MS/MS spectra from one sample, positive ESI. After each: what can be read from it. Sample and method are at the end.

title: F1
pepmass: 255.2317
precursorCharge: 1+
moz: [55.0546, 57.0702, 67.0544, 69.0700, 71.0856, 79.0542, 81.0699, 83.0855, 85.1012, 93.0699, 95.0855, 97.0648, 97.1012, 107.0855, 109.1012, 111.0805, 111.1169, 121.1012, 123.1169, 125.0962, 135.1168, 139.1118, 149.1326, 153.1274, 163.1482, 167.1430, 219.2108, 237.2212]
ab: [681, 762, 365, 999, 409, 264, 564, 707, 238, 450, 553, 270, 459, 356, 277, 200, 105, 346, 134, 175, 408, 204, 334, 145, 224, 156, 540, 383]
The ion is C16H31O2+. Class: Fatty Acyls. Confidence 1.00. Retention time: 2.9 min.
Assigned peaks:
- 55.0546 C4H7+
- 57.0702 C4H9+
- 67.0544 C5H7+
- 69.0700 C5H9+
- 71.0856 C5H11+
- 79.0542 C6H7+
- 81.0699 C6H9+
- 83.0855 C6H11+
- 85.1012 C6H13+
- 93.0699 C7H9+
- 95.0855 C7H11+
- 97.0648 C6H9O+
- 97.1012 C7H13+
- 107.0855 C8H11+
- 109.1012 C8H13+
- 111.0805 C7H11O+
- 111.1169 C8H15+
- 121.1012 C9H13+
- 123.1169 C9H15+
- 125.0962 C8H13O+
- 135.1168 C10H15+
- 139.1118 C9H15O+
- 153.1274 C10H17O+
- 167.1430 C11H19O+
- 219.2108 C16H27+
- 237.2212 C16H29O+

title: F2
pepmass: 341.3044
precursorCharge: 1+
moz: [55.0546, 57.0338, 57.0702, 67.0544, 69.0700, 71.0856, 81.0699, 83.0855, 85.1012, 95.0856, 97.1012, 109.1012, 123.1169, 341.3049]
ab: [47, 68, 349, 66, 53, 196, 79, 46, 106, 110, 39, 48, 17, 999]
The ion is C21H41O3+. Confidence 1.00. Retention time: 3.1 min.
Assigned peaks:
- 55.0546 C4H7+
- 57.0338 C3H5O+
- 57.0702 C4H9+
- 67.0544 C5H7+
- 69.0700 C5H9+
- 71.0856 C5H11+
- 81.0699 C6H9+
- 83.0855 C6H11+
- 85.1012 C6H13+
- 95.0856 C7H11+
- 97.1012 C7H13+
- 109.1012 C8H13+
- 123.1169 C9H15+
- 341.3049 C21H41O3+ (precursor)

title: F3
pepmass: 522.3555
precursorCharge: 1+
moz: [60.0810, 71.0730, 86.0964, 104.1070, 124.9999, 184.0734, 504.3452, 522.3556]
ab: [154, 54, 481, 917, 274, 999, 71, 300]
Level 3: LPC 18:1 | C26H52NO7P | [M+H]+. Retention time: 2.9 min.
Assigned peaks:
- 60.0810 C3H10N+
- 86.0964 C5H12N+
- 104.1070 C5H14NO+
- 124.9999 C2H6O4P+
- 184.0734 C5H15NO4P+
- 504.3452 C26H51NO6P+
- 522.3556 C26H53NO7P+ (precursor)

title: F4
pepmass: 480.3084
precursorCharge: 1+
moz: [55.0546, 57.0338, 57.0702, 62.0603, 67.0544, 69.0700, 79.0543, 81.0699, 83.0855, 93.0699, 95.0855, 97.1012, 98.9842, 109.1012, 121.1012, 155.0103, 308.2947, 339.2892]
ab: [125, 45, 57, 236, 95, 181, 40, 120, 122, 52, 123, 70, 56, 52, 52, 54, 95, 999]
Fragments are those of a lysophosphatidylethanolamine. Mass fits LPE 18:1, C23H46NO7P, as [M+H]+. Retention time: 2.9 min.
Assigned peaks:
- 55.0546 C4H7+
- 57.0338 C3H5O+
- 57.0702 C4H9+
- 62.0603 C2H8NO+
- 67.0544 C5H7+
- 69.0700 C5H9+
- 79.0543 C6H7+
- 81.0699 C6H9+
- 83.0855 C6H11+
- 93.0699 C7H9+
- 95.0855 C7H11+
- 97.1012 C7H13+
- 98.9842 H4O4P+
- 109.1012 C8H13+
- 121.1012 C9H13+
- 155.0103 C3H8O5P+
- 308.2947 C20H38NO+
- 339.2892 C21H39O3+

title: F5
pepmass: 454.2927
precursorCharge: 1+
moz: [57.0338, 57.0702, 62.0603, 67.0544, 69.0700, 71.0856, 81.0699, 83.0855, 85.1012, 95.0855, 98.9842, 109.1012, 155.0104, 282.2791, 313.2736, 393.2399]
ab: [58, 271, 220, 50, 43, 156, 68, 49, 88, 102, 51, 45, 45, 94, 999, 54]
Fragments are those of a lysophosphatidylethanolamine. Mass fits LPE 16:0, C21H44NO7P, as [M+H]+. Branching and the place of the chain on the backbone are not determined. Retention time: 2.9 min.
Assigned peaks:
- 57.0338 C3H5O+
- 57.0702 C4H9+
- 62.0603 C2H8NO+
- 67.0544 C5H7+
- 69.0700 C5H9+
- 71.0856 C5H11+
- 81.0699 C6H9+
- 83.0855 C6H11+
- 85.1012 C6H13+
- 95.0855 C7H11+
- 98.9842 H4O4P+
- 109.1012 C8H13+
- 155.0104 C3H8O5P+
- 282.2791 C18H36NO+
- 313.2736 C19H37O3+
- 393.2399 C19H38O6P+

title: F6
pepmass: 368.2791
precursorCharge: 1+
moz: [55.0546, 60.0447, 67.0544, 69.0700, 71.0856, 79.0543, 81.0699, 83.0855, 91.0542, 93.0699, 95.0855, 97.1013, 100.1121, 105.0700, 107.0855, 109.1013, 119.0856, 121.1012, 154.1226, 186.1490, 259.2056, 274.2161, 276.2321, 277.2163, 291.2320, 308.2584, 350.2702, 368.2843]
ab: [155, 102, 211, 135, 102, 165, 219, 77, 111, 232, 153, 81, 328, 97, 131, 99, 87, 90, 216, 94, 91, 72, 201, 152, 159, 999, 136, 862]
Not annotated. Retention time: 3.0 min.

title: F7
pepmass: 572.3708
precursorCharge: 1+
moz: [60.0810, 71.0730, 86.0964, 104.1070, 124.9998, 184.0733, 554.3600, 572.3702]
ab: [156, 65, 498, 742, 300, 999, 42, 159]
The ion is C28H56NNaO7P+. Class: Glycerophospholipids. This ion alone may not settle the call. Confidence 0.95. Retention time: 3.0 min.
Assigned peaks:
- 60.0810 C3H10N+
- 86.0964 C5H12N+
- 104.1070 C5H14NO+
- 554.3600 C28H54NNaO6P+
- 572.3702 C28H56NNaO7P+ (precursor)

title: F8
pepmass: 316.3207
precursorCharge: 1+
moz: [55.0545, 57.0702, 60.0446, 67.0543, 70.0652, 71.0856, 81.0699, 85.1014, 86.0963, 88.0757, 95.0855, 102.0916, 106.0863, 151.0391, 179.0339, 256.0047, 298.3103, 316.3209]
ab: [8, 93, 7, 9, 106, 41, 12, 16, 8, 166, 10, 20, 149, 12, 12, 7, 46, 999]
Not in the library, but it fragments like 2,2'-(Tetradecylimino)diethanol (CCCCCCCCCCCCCCN(CCO)CCO) offset by +14.0157 = +CH2. 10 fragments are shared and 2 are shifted. Likely C19H41NO2, observed as [M+H]+. Suggests one more CH2 (methylated form or homolog). The scaffold is a hypothesis. Retention time: 3.0 min.
Assigned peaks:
- 55.0545 C4H7+
- 57.0702 C4H9+
- 60.0446 C2H6NO+
- 70.0652 C4H8N+
- 71.0856 C5H11+
- 85.1014 C6H13+
- 86.0963 C5H12N+
- 88.0757 C4H10NO+
- 102.0916 C5H12NO+
- 106.0863 C4H12NO2+
- 298.3103 C19H40NO+
- 316.3209 C19H42NO2+ (precursor)

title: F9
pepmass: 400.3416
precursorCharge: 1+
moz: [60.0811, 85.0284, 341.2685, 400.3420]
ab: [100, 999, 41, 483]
The ion is C23H46NO4+. Class: Fatty Acyls. Confidence 1.00. Retention time: 2.9 min.
Assigned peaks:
- 60.0811 C3H10N+
- 85.0284 C4H5O2+
- 341.2685 C20H37O4+
- 400.3420 C23H46NO4+ (precursor)

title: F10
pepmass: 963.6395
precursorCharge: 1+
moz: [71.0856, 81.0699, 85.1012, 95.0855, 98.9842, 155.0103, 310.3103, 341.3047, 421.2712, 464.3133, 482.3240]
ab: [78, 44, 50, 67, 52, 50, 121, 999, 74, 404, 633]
The ion is C46H97N2O14P2+. Class: Glycerophospholipids. Confidence 0.96. Retention time: 3.0 min.
Assigned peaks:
- 71.0856 C5H11+
- 81.0699 C6H9+
- 85.1012 C6H13+
- 95.0855 C7H11+
- 98.9842 H4O4P+
- 155.0103 C3H8O5P+
- 310.3103 C20H40NO+
- 341.3047 C21H41O3+
- 464.3133 C23H47NO6P+
- 482.3240 C23H49NO7P+

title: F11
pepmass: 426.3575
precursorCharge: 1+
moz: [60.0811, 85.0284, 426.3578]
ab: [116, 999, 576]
The ion is C25H48NO4+. Class: Fatty Acyls. Confidence 1.00. Retention time: 3.0 min.
Assigned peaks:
- 60.0811 C3H10N+
- 85.0284 C4H5O2+
- 426.3578 C25H48NO4+ (precursor)

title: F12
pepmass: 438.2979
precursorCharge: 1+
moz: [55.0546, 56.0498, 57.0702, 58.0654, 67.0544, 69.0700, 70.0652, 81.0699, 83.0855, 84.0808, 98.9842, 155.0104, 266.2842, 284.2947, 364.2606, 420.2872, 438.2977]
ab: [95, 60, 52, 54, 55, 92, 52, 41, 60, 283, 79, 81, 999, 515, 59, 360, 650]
[M+H]+ of C21H44NO6P. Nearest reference: LPE O-16:1; the fit is partial. Retention time: 3.0 min.
Assigned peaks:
- 81.0699 C6H9+
- 83.0855 C6H11+
- 84.0808 C5H10N+
- 98.9842 H4O4P+
- 155.0104 C3H8O5P+
- 266.2842 C18H36N+
- 284.2947 C18H38NO+
- 364.2606 C18H39NO4P+
- 420.2872 C21H43NO5P+
- 438.2977 C21H45NO6P+ (precursor)

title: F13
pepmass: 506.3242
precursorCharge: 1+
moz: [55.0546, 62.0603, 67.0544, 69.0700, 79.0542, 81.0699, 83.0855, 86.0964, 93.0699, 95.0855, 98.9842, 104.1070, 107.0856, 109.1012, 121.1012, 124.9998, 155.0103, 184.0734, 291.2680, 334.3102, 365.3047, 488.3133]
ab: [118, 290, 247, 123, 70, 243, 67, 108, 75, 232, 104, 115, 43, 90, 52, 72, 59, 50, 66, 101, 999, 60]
The ion is C25H49NO7P+. Class: Glycerophospholipids. Confidence 0.99. Retention time: 3.0 min.
Assigned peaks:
- 55.0546 C4H7+
- 62.0603 C2H8NO+
- 67.0544 C5H7+
- 69.0700 C5H9+
- 79.0542 C6H7+
- 81.0699 C6H9+
- 83.0855 C6H11+
- 86.0964 C5H12N+
- 93.0699 C7H9+
- 95.0855 C7H11+
- 98.9842 H4O4P+
- 104.1070 C5H14NO+
- 107.0856 C8H11+
- 109.1012 C8H13+
- 121.1012 C9H13+
- 124.9998 C2H6O4P+
- 155.0103 C3H8O5P+
- 184.0734 C5H15NO4P+
- 291.2680 C20H35O+
- 334.3102 C22H40NO+
- 365.3047 C23H41O3+
- 488.3133 C25H47NO6P+

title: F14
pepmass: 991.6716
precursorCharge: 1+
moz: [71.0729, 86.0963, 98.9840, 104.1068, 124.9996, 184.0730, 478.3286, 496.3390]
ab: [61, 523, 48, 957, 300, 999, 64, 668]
The ion is C48H101N2O14P2+. Class: Glycerophospholipids. Confidence 0.98. Retention time: 2.9 min.
Assigned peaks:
- 86.0963 C5H12N+
- 98.9840 H4O4P+
- 104.1068 C5H14NO+
- 124.9996 C2H6O4P+
- 184.0730 C5H15NO4P+
- 478.3286 C24H49NO6P+
- 496.3390 C24H51NO7P+

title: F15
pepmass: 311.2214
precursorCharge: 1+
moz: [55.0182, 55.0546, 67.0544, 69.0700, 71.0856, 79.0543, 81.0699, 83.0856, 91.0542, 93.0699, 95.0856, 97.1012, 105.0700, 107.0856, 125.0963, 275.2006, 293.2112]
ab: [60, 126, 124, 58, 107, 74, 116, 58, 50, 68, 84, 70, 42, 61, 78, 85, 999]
The ion is C18H31O4+. Confidence 1.00. Retention time: 3.0 min.
Assigned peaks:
- 55.0182 C3H3O+
- 55.0546 C4H7+
- 67.0544 C5H7+
- 69.0700 C5H9+
- 71.0856 C5H11+
- 79.0543 C6H7+
- 81.0699 C6H9+
- 83.0856 C6H11+
- 91.0542 C7H7+
- 93.0699 C7H9+
- 95.0856 C7H11+
- 97.1012 C7H13+
- 105.0700 C8H9+
- 107.0856 C8H11+
- 125.0963 C8H13O+
- 275.2006 C18H27O2+
- 293.2112 C18H29O3+

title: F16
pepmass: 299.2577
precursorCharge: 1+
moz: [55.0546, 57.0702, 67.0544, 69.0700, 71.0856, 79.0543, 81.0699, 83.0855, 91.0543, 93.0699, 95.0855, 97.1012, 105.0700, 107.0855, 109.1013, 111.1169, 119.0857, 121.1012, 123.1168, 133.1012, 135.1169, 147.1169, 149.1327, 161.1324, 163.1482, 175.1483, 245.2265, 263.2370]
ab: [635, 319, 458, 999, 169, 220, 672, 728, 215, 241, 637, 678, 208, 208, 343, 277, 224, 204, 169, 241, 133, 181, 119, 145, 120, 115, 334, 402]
The ion is C18H35O3+. Confidence 1.00. Retention time: 3.0 min.
Assigned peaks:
- 55.0546 C4H7+
- 57.0702 C4H9+
- 67.0544 C5H7+
- 69.0700 C5H9+
- 71.0856 C5H11+
- 79.0543 C6H7+
- 81.0699 C6H9+
- 83.0855 C6H11+
- 91.0543 C7H7+
- 93.0699 C7H9+
- 95.0855 C7H11+
- 97.1012 C7H13+
- 105.0700 C8H9+
- 107.0855 C8H11+
- 109.1013 C8H13+
- 111.1169 C8H15+
- 119.0857 C9H11+
- 121.1012 C9H13+
- 123.1168 C9H15+
- 133.1012 C10H13+
- 135.1169 C10H15+
- 147.1169 C11H15+
- 149.1327 C11H17+
- 161.1324 C12H17+
- 163.1482 C12H19+
- 245.2265 C18H29+
- 263.2370 C18H31O+

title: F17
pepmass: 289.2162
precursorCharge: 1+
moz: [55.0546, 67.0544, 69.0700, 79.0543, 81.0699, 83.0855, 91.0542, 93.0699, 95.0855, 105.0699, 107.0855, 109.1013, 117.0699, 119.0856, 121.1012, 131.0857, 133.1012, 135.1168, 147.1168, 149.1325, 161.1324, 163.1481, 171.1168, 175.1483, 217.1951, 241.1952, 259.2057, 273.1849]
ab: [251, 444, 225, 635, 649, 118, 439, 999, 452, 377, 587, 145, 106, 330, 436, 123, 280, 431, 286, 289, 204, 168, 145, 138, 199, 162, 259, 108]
The ion is C19H29O2+. Confidence 1.00. Retention time: 3.0 min.
Assigned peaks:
- 55.0546 C4H7+
- 67.0544 C5H7+
- 69.0700 C5H9+
- 79.0543 C6H7+
- 81.0699 C6H9+
- 83.0855 C6H11+
- 91.0542 C7H7+
- 93.0699 C7H9+
- 95.0855 C7H11+
- 105.0699 C8H9+
- 107.0855 C8H11+
- 109.1013 C8H13+
- 117.0699 C9H9+
- 119.0856 C9H11+
- 121.1012 C9H13+
- 131.0857 C10H11+
- 133.1012 C10H13+
- 135.1168 C10H15+
- 147.1168 C11H15+
- 149.1325 C11H17+
- 161.1324 C12H17+
- 163.1481 C12H19+
- 171.1168 C13H15+
- 175.1483 C13H19+
- 217.1951 C16H25+
- 241.1952 C18H25+
- 259.2057 C18H27O+
- 273.1849 C18H25O2+

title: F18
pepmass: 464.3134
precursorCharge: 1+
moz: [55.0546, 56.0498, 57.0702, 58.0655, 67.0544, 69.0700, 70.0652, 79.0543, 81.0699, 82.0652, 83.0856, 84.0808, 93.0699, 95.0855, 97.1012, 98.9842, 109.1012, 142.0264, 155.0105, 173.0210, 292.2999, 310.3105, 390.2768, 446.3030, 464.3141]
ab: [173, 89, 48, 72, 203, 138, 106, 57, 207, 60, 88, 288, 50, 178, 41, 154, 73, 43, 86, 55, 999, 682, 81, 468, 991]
The ion is C23H47NO6P+. Class: Glycerophospholipids. Confidence 1.00. Retention time: 3.0 min.
Assigned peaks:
- 55.0546 C4H7+
- 56.0498 C3H6N+
- 57.0702 C4H9+
- 58.0655 C3H8N+
- 67.0544 C5H7+
- 69.0700 C5H9+
- 70.0652 C4H8N+
- 79.0543 C6H7+
- 81.0699 C6H9+
- 82.0652 C5H8N+
- 83.0856 C6H11+
- 84.0808 C5H10N+
- 93.0699 C7H9+
- 95.0855 C7H11+
- 97.1012 C7H13+
- 98.9842 H4O4P+
- 109.1012 C8H13+
- 142.0264 C2H9NO4P+
- 155.0105 C3H8O5P+
- 173.0210 C3H10O6P+
- 292.2999 C20H38N+
- 310.3105 C20H40NO+
- 390.2768 C20H41NO4P+
- 446.3030 C23H45NO5P+
- 464.3141 C23H47NO6P+ (precursor)

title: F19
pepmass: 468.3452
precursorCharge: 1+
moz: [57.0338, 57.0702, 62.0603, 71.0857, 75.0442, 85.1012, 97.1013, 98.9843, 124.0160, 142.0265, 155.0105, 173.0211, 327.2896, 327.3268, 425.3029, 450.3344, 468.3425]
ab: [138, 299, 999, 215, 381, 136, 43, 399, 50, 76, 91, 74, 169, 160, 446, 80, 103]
The ion is C23H51NO6P+. Class: Glycerophospholipids. Possibly formed in the source. Confidence 1.00. Retention time: 3.1 min.
Assigned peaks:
- 57.0338 C3H5O+
- 57.0702 C4H9+
- 62.0603 C2H8NO+
- 71.0857 C5H11+
- 75.0442 C3H7O2+
- 85.1012 C6H13+
- 97.1013 C7H13+
- 98.9843 H4O4P+
- 124.0160 C2H7NO3P+
- 142.0265 C2H9NO4P+
- 155.0105 C3H8O5P+
- 173.0211 C3H10O6P+
- 327.2896 C20H39O3+
- 327.3268 C21H43O2+
- 425.3029 C21H46O6P+
- 450.3344 C23H49NO5P+
- 468.3425 C23H51NO6P+ (precursor)

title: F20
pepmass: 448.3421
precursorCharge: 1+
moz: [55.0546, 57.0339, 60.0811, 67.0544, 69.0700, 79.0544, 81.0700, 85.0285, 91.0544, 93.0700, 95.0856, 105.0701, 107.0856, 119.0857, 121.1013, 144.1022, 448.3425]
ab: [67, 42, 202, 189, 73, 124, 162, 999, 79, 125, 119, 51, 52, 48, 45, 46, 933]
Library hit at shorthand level: CAR 20:4 | C27H45NO4 | [M+H]+. Class: acylcarnitine. Retention time: 2.9 min.
Assigned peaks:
- 55.0546 C4H7+
- 57.0339 C3H5O+
- 60.0811 C3H10N+
- 67.0544 C5H7+
- 69.0700 C5H9+
- 79.0544 C6H7+
- 81.0700 C6H9+
- 85.0285 C4H5O2+
- 91.0544 C7H7+
- 93.0700 C7H9+
- 95.0856 C7H11+
- 105.0701 C8H9+
- 107.0856 C8H11+
- 119.0857 C9H11+
- 121.1013 C9H13+
- 144.1022 C7H14NO2+
- 448.3425 C27H46NO4+ (precursor)

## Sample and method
Species: Mus musculus
Instrument: Q Exactive
Preparation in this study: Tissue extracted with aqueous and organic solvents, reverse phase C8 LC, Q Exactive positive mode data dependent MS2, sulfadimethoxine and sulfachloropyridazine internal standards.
Setting: ileum
Material: small intestine tissue
Treatment: uninfected control
Health: healthy
Method: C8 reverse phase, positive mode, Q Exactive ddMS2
Time: 89 days post infection
Distance from anus: 10 cm
Data set: Mice GIMap Small-Intestine Positive
